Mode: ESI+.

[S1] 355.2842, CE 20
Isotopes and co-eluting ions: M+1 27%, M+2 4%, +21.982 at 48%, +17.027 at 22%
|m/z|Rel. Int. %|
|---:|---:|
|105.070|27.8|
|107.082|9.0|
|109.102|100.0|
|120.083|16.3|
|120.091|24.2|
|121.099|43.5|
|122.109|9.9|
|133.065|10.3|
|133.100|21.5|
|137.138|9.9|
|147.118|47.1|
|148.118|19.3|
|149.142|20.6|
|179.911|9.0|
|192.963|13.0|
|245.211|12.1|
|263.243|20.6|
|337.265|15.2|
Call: The ion is C21H39O4+. Estimated probability 0.91. Retention time: 2.2 min.
Peak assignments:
105.070 C8H9+
109.102 C8H13+
133.065 C9H9O+
147.118 C11H15+
245.211 C14H29O3+

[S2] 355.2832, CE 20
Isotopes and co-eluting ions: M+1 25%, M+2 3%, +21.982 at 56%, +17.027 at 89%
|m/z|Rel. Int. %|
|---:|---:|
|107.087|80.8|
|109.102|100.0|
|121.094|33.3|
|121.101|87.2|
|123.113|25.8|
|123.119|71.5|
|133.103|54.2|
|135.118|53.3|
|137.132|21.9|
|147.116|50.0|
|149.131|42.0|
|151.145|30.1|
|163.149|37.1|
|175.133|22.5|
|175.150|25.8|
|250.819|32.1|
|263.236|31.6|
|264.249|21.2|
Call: The ion is C21H39O4+. Estimated probability 0.93. Retention time: 2.3 min.
Peak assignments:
107.087 C8H11+
109.102 C8H13+
137.132 C10H17+
147.116 C11H15+
163.149 C12H19+
175.133 C9H19O3+
175.150 C13H19+

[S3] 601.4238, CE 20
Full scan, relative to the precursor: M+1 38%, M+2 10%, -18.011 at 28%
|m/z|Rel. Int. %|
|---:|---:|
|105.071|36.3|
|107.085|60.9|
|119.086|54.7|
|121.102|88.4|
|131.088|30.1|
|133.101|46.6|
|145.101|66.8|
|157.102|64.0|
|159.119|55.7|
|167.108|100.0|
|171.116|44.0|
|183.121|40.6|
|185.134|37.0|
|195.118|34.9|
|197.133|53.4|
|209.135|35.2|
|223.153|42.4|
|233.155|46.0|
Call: The ion is C40H57O4+. Class: Prenol lipids. Estimated probability 1.00. Retention time: 2.5 min.
Peak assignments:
105.071 C8H9+
107.085 C8H11+
119.086 C9H11+
133.101 C10H13+
145.101 C11H13+
157.102 C12H13+
167.108 C10H15O2+
185.134 C14H17+
195.118 C15H15+
197.133 C15H17+
233.155 C15H21O2+

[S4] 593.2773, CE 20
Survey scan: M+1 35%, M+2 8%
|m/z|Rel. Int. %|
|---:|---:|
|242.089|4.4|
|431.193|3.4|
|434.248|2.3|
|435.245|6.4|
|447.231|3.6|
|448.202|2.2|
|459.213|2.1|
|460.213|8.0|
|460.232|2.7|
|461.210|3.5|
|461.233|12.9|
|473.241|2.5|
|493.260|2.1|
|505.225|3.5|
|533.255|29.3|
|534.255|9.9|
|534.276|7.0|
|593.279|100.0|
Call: No confident match or formula. Retention time: 2.3 min.

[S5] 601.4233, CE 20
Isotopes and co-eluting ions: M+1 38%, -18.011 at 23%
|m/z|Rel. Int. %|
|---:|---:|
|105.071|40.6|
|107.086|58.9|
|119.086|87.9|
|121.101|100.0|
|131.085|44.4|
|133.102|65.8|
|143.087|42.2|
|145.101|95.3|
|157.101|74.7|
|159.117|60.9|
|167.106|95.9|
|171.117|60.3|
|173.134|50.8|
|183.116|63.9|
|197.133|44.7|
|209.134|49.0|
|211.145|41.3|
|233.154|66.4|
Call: The ion is C40H57O4+. Class: Prenol lipids. Estimated probability 1.00. Retention time: 2.6 min.
Peak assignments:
107.086 C8H11+
119.086 C9H11+
131.085 C10H11+
133.102 C10H13+
145.101 C11H13+
157.101 C12H13+
159.117 C12H15+
167.106 C10H15O2+
171.117 C13H15+
173.134 C13H17+
197.133 C15H17+
209.134 C16H17+
233.154 C15H21O2+

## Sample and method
Listed for the study as a whole: Arabidopsis thaliana, Oryza sativa, Solanum melongena, blank sample
MS platform: Waters XEVO-G2QTOF
Data set: A lipidome atlas in MS-DIAL 4 (Plants study)
Repository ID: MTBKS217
